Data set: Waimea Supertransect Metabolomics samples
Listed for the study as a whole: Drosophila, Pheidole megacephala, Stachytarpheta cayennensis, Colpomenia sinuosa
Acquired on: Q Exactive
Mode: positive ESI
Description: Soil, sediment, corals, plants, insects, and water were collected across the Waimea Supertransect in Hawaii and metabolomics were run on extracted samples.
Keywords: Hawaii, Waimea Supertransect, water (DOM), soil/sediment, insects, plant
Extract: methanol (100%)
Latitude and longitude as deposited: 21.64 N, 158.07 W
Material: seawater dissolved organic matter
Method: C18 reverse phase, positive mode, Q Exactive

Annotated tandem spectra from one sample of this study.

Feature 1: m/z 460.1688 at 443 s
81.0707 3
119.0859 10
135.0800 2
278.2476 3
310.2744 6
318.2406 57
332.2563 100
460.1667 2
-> Unassigned.

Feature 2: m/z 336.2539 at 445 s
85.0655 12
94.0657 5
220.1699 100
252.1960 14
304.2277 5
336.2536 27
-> Likely formula C20H33NO3 ([M+H]+, ion C20H34NO3+). (p = 0.72).
Fragment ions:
- m/z 336.2536 precursor
- m/z 304.2277 C19H30NO2+ loss of CH4O
- m/z 252.1960 C15H26NO2+ loss of C5H8O
- m/z 220.1699 C14H22NO+
- m/z 94.0657 C6H8N+
- m/z 85.0655 C5H9O+

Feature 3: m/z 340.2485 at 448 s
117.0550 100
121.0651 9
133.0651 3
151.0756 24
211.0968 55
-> Ion formula C19H34NO4+; adduct and structure open. Likely class: Benzene and substituted derivatives. (p = 1.00).
Fragment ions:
- m/z 211.0968 C11H15O4+
- m/z 151.0756 C9H11O2+
- m/z 121.0651 C8H9O+
- m/z 117.0550 C5H9O3+

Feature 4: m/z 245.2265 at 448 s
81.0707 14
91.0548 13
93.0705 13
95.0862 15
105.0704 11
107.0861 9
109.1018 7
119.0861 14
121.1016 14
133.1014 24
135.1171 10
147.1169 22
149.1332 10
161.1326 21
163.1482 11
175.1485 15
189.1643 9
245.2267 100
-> Ion formula C18H29+; adduct and structure open. (p = 1.00).
Fragment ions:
- m/z 245.2267 precursor
- m/z 189.1643 C14H21+ loss of C4H8
- m/z 175.1485 C13H19+ loss of C5H10
- m/z 163.1482 C12H19+ loss of C6H10
- m/z 161.1326 C12H17+ loss of C6H12
- m/z 149.1332 C11H17+ loss of C7H12
- m/z 147.1169 C11H15+ loss of C7H14
- m/z 135.1171 C10H15+
- m/z 133.1014 C10H13+
- m/z 121.1016 C9H13+
- m/z 119.0861 C9H11+
- m/z 109.1018 C8H13+
- m/z 107.0861 C8H11+
- m/z 105.0704 C8H9+
- m/z 95.0862 C7H11+
- m/z 93.0705 C7H9+
- m/z 91.0548 C7H7+
- m/z 81.0707 C6H9+

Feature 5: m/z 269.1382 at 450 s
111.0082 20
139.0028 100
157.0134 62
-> Likely formula C14H20O5 ([M+H]+, ion C14H21O5+). Likely class: Furans. (p = 0.94).
Fragment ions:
- m/z 157.0134 C6H5O5+
- m/z 111.0082 C5H3O3+

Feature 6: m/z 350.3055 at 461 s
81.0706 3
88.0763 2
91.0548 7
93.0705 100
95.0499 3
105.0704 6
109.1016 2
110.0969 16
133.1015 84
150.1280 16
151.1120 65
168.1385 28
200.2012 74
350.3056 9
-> Ion formula C22H40NO2+; adduct and structure open. (p = 0.99).
Fragment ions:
- m/z 350.3056 precursor
- m/z 200.2012 C12H26NO+
- m/z 168.1385 C10H18NO+
- m/z 151.1120 C10H15O+
- m/z 150.1280 C10H16N+
- m/z 133.1015 C10H13+
- m/z 110.0969 C7H12N+
- m/z 105.0704 C8H9+
- m/z 93.0705 C7H9+
- m/z 91.0548 C7H7+

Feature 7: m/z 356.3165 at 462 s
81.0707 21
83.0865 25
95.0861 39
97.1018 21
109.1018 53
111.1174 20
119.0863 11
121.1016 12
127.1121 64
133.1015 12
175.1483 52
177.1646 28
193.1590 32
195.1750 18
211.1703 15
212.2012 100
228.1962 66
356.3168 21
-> Ion formula C21H42NO3+; adduct and structure open. (p = 0.94).
Fragment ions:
- m/z 356.3168 precursor
- m/z 228.1962 C13H26NO2+
- m/z 212.2012 C13H26NO+
- m/z 211.1703 C13H23O2+
- m/z 195.1750 C13H23O+
- m/z 193.1590 C13H21O+
- m/z 177.1646 C13H21+
- m/z 175.1483 C13H19+
- m/z 133.1015 C10H13+
- m/z 127.1121 C8H15O+
- m/z 121.1016 C9H13+
- m/z 119.0863 C9H11+
- m/z 111.1174 C8H15+
- m/z 109.1018 C8H13+
- m/z 97.1018 C7H13+
- m/z 95.0861 C7H11+
- m/z 83.0865 C6H11+
- m/z 81.0707 C6H9+

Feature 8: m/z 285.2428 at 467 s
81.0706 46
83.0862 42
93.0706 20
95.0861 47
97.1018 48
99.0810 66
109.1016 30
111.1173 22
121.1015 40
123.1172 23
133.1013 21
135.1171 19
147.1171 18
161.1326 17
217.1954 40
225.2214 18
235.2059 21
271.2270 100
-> Likely formula C17H32O3 ([M+H]+, ion C17H33O3+). (p = 0.89).
Possible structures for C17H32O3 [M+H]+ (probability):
- methyl 12-oxohexadecanoate, CCCCC(=O)CCCCCCCCCCC(=O)OC (0.10)
- methyl 11-oxohexadecanoate, CCCCCC(=O)CCCCCCCCCC(=O)OC (0.03)
- not listed (0.87)
Fragment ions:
- m/z 271.2270 C16H31O3+ loss of CH2
- m/z 235.2059 C16H27O+ loss of CH6O2
- m/z 225.2214 C15H29O+ loss of C2H4O2
- m/z 217.1954 C16H25+ loss of CH8O3
- m/z 147.1171 C11H15+
- m/z 135.1171 C10H15+
- m/z 133.1013 C10H13+
- m/z 123.1172 C9H15+
- m/z 121.1015 C9H13+
- m/z 111.1173 C8H15+
- m/z 109.1016 C8H13+
- m/z 99.0810 C6H11O+
- m/z 97.1018 C7H13+
- m/z 95.0861 C7H11+
- m/z 93.0706 C7H9+
- m/z 83.0862 C6H11+
- m/z 81.0706 C6H9+

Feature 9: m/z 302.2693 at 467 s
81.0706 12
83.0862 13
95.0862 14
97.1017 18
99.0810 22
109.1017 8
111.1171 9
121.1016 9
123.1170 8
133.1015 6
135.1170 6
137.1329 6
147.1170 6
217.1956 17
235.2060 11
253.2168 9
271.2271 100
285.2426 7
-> Ion formula C17H36NO3+; adduct and structure open. (p = 1.00).
Fragment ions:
- m/z 285.2426 C17H33O3+ loss of NH3
- m/z 271.2271 C16H31O3+ loss of CH5N
- m/z 253.2168 C16H29O2+ loss of CH7NO
- m/z 235.2060 C16H27O+ loss of CH9NO2
- m/z 217.1956 C16H25+ loss of CH11NO3
- m/z 147.1170 C11H15+
- m/z 137.1329 C10H17+
- m/z 135.1170 C10H15+
- m/z 133.1015 C10H13+
- m/z 123.1170 C9H15+
- m/z 121.1016 C9H13+
- m/z 111.1171 C8H15+
- m/z 109.1017 C8H13+
- m/z 99.0810 C6H11O+
- m/z 97.1017 C7H13+
- m/z 95.0862 C7H11+
- m/z 83.0862 C6H11+
- m/z 81.0706 C6H9+

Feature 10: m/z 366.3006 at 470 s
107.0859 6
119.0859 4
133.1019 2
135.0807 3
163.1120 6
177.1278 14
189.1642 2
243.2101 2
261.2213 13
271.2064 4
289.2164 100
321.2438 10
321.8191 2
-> Ion formula C22H40NO3+; adduct and structure open. (p = 1.00).
Fragment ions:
- m/z 321.2438 C20H33O3+ loss of C2H7N
- m/z 289.2164 C19H29O2+ loss of C3H11NO
- m/z 271.2064 C19H27O+ loss of C3H13NO2
- m/z 177.1278 C12H17O+
- m/z 163.1120 C11H15O+
- m/z 107.0859 C8H11+

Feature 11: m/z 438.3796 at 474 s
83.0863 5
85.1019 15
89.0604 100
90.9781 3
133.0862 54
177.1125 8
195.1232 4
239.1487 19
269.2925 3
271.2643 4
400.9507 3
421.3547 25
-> Likely formula C23H48O6 ([M+NH4]+, ion C23H52NO6+). Likely class: Organooxygen compounds. (p = 0.97).
Possible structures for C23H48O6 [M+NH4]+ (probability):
- 2-[2-[2-[2-(2-tridecoxyethoxy)ethoxy]ethoxy]ethoxy]ethanol, CCCCCCCCCCCCCOCCOCCOCCOCCOCCO (0.30)
- not listed (0.70)
Fragment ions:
- m/z 421.3547 C23H49O6+ loss of NH3
- m/z 85.1019 C6H13+
- m/z 83.0863 C6H11+

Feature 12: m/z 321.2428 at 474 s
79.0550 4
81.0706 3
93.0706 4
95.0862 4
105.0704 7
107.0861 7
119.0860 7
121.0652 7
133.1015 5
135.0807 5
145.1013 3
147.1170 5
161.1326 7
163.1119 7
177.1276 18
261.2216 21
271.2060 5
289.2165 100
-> Ion formula C20H33O3+; adduct and structure open. (p = 1.00).
Fragment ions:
- m/z 289.2165 C19H29O2+ loss of CH4O
- m/z 271.2060 C19H27O+ loss of CH6O2
- m/z 261.2216 C18H29O+ loss of C2H4O2
- m/z 177.1276 C12H17O+
- m/z 163.1119 C11H15O+
- m/z 161.1326 C12H17+
- m/z 147.1170 C11H15+
- m/z 135.0807 C9H11O+
- m/z 133.1015 C10H13+
- m/z 121.0652 C8H9O+
- m/z 119.0860 C9H11+
- m/z 107.0861 C8H11+
- m/z 105.0704 C8H9+
- m/z 93.0706 C7H9+

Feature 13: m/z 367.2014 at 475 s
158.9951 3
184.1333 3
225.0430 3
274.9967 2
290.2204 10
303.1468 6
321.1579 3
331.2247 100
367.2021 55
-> Unassigned.

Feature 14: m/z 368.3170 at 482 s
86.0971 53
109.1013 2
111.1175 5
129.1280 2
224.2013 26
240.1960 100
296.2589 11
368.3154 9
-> Ion formula C22H42NO3+; adduct and structure open. (p = 0.99).
Fragment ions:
- m/z 368.3154 precursor
- m/z 296.2589 C18H34NO2+ loss of C4H8O
- m/z 240.1960 C14H26NO2+
- m/z 224.2013 C14H26NO+
- m/z 111.1175 C8H15+
- m/z 86.0971 C5H12N+

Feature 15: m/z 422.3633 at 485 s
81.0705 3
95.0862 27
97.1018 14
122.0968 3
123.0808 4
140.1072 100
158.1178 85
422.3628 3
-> Level 3: related to FA 18:1 amide of gamma-aminobutyric acid, with +C4H6 (+54.0470 Da). Formula C26H47NO3, [M+H]+. Treat the relationship as a lead only.
Fragment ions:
- m/z 422.3628 precursor
- m/z 158.1178 C8H16NO2+
- m/z 140.1072 C8H14NO+
- m/z 123.0808 C8H11O+
- m/z 97.1018 C7H13+
- m/z 95.0862 C7H11+
- m/z 81.0705 C6H9+

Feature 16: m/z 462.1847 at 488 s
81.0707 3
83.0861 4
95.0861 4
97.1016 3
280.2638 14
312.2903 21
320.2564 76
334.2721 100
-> No annotation.

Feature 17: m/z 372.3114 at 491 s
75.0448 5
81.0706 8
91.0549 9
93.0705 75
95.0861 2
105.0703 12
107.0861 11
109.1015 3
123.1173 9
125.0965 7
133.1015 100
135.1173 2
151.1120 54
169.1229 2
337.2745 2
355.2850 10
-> Ion formula C21H42NO4+; adduct and structure open. (p = 1.00).
Fragment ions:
- m/z 355.2850 C21H39O4+ loss of NH3
- m/z 151.1120 C10H15O+
- m/z 133.1015 C10H13+
- m/z 125.0965 C8H13O+
- m/z 123.1173 C9H15+
- m/z 107.0861 C8H11+
- m/z 105.0703 C8H9+
- m/z 93.0705 C7H9+
- m/z 91.0549 C7H7+
- m/z 81.0706 C6H9+
- m/z 75.0448 C3H7O2+

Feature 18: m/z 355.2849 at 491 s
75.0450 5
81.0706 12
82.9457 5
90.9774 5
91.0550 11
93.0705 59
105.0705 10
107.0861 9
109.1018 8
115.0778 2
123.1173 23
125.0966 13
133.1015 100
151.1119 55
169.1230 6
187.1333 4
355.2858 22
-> Likely formula C21H38O4 ([M+H]+, ion C21H39O4+). (p = 0.78).
Fragment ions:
- m/z 355.2858 precursor
- m/z 187.1333 C10H19O3+
- m/z 169.1230 C10H17O2+
- m/z 151.1119 C10H15O+
- m/z 133.1015 C10H13+
- m/z 125.0966 C8H13O+
- m/z 123.1173 C9H15+
- m/z 109.1018 C8H13+
- m/z 107.0861 C8H11+
- m/z 105.0705 C8H9+
- m/z 93.0705 C7H9+
- m/z 91.0550 C7H7+
- m/z 81.0706 C6H9+
- m/z 75.0450 C3H7O2+

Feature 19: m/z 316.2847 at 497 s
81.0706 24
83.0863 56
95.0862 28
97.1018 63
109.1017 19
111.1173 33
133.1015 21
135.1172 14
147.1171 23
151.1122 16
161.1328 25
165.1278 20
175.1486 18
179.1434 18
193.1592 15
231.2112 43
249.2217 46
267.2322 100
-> Ion formula C18H38NO3+; adduct and structure open. (p = 0.97).
Fragment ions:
- m/z 267.2322 C17H31O2+ loss of CH7NO
- m/z 249.2217 C17H29O+ loss of CH9NO2
- m/z 231.2112 C17H27+ loss of CH11NO3
- m/z 165.1278 C11H17O+
- m/z 161.1328 C12H17+
- m/z 151.1122 C10H15O+
- m/z 147.1171 C11H15+
- m/z 135.1172 C10H15+
- m/z 133.1015 C10H13+
- m/z 111.1173 C8H15+
- m/z 109.1017 C8H13+
- m/z 97.1018 C7H13+
- m/z 95.0862 C7H11+
- m/z 83.0863 C6H11+
- m/z 81.0706 C6H9+

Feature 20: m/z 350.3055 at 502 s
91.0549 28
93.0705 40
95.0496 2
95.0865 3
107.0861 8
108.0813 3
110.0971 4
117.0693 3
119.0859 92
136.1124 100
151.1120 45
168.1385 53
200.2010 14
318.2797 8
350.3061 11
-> Ion formula C22H40NO2+; adduct and structure open. (p = 1.00).
Fragment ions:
- m/z 350.3061 precursor
- m/z 318.2797 C21H36NO+ loss of CH4O
- m/z 200.2010 C12H26NO+
- m/z 168.1385 C10H18NO+
- m/z 151.1120 C10H15O+
- m/z 136.1124 C9H14N+
- m/z 119.0859 C9H11+
- m/z 110.0971 C7H12N+
- m/z 107.0861 C8H11+
- m/z 93.0705 C7H9+
- m/z 91.0549 C7H7+

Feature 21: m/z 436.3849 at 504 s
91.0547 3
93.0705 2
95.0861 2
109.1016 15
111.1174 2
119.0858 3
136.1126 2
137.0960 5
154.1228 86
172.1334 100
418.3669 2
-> Unknown.

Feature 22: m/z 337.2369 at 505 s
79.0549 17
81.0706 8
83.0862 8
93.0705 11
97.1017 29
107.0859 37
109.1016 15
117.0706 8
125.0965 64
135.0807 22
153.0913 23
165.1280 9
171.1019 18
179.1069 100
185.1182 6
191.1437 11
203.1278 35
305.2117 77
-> Likely formula C20H32O4 ([M+H]+, ion C20H33O4+). (p = 0.95).
Fragment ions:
- m/z 305.2117 C19H29O3+ loss of CH4O
- m/z 203.1278 C10H19O4+
- m/z 191.1437 C13H19O+
- m/z 185.1182 C10H17O3+
- m/z 179.1069 C11H15O2+
- m/z 171.1019 C9H15O3+
- m/z 165.1280 C11H17O+
- m/z 153.0913 C9H13O2+
- m/z 135.0807 C9H11O+
- m/z 125.0965 C8H13O+
- m/z 117.0706 C9H9+
- m/z 109.1016 C8H13+
- m/z 107.0859 C8H11+
- m/z 97.1017 C7H13+
- m/z 93.0705 C7H9+
- m/z 83.0862 C6H11+
- m/z 81.0706 C6H9+
- m/z 79.0549 C6H7+

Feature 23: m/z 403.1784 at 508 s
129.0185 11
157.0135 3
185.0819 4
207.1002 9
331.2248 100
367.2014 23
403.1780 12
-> Unknown.

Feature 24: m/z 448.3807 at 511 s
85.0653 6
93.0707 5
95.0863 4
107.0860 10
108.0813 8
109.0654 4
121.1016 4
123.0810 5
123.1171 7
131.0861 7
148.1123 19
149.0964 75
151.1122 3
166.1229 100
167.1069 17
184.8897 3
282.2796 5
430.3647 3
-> Ion formula C28H50NO3+; adduct and structure open. (p = 0.99).
Fragment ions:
- m/z 282.2796 C18H36NO+
- m/z 167.1069 C10H15O2+
- m/z 166.1229 C10H16NO+
- m/z 149.0964 C10H13O+
- m/z 148.1123 C10H14N+
- m/z 131.0861 C10H11+
- m/z 123.1171 C9H15+
- m/z 123.0810 C8H11O+
- m/z 109.0654 C7H9O+
- m/z 108.0813 C7H10N+
- m/z 107.0860 C8H11+
- m/z 93.0707 C7H9+
- m/z 85.0653 C5H9O+

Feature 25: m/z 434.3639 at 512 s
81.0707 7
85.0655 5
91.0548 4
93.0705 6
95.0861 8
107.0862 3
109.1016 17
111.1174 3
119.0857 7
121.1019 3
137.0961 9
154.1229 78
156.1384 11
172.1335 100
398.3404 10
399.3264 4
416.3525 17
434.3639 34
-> Ion formula C27H48NO3+; adduct and structure open. (p = 0.99).
Fragment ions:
- m/z 434.3639 precursor
- m/z 416.3525 C27H46NO2+ loss of H2O
- m/z 172.1335 C9H18NO2+
- m/z 156.1384 C9H18NO+
- m/z 154.1229 C9H16NO+
- m/z 137.0961 C9H13O+
- m/z 119.0857 C9H11+
- m/z 109.1016 C8H13+
- m/z 95.0861 C7H11+
- m/z 93.0705 C7H9+
- m/z 85.0655 C5H9O+
- m/z 81.0707 C6H9+

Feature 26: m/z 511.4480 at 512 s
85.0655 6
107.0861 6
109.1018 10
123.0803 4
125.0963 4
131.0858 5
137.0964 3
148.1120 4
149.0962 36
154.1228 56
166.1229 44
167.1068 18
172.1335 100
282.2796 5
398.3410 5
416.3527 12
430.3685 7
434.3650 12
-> Ion formula C30H59N2O4+; adduct and structure open. (p = 0.91).
Fragment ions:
- m/z 434.3650 C27H48NO3+ loss of C3H11NO
- m/z 430.3685 C28H48NO2+ loss of C2H11NO2
- m/z 416.3527 C27H46NO2+ loss of C3H13NO2
- m/z 282.2796 C18H36NO+
- m/z 172.1335 C9H18NO2+
- m/z 167.1068 C10H15O2+
- m/z 166.1229 C10H16NO+
- m/z 154.1228 C9H16NO+
- m/z 149.0962 C10H13O+
- m/z 148.1120 C10H14N+
- m/z 131.0858 C10H11+
- m/z 125.0963 C8H13O+
- m/z 123.0803 C8H11O+
- m/z 109.1018 C8H13+
- m/z 107.0861 C8H11+
- m/z 85.0655 C5H9O+

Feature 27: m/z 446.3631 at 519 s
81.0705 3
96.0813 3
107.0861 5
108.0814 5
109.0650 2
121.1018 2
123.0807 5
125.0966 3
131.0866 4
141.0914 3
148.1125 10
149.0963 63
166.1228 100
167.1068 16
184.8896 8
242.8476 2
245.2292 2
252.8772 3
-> Ion formula C28H48NO3+; adduct and structure open. (p = 0.91).
Fragment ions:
- m/z 167.1068 C10H15O2+
- m/z 166.1228 C10H16NO+
- m/z 149.0963 C10H13O+
- m/z 148.1125 C10H14N+
- m/z 123.0807 C8H11O+
- m/z 108.0814 C7H10N+
- m/z 107.0861 C8H11+

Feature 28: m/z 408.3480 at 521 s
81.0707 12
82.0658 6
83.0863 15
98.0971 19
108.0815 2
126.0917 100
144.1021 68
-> Likely formula C25H45NO3 ([M+H]+, ion C25H46NO3+). (p = 0.80).
Fragment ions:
- m/z 144.1021 C7H14NO2+
- m/z 126.0917 C7H12NO+
- m/z 98.0971 C6H12N+
- m/z 83.0863 C6H11+
- m/z 82.0658 C5H8N+
- m/z 81.0707 C6H9+

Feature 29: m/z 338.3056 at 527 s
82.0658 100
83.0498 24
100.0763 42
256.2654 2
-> Likely formula C21H39NO2 ([M+H]+, ion C21H40NO2+). (p = 0.71).
Fragment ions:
- m/z 100.0763 C5H10NO+
- m/z 83.0498 C5H7O+
- m/z 82.0658 C5H8N+
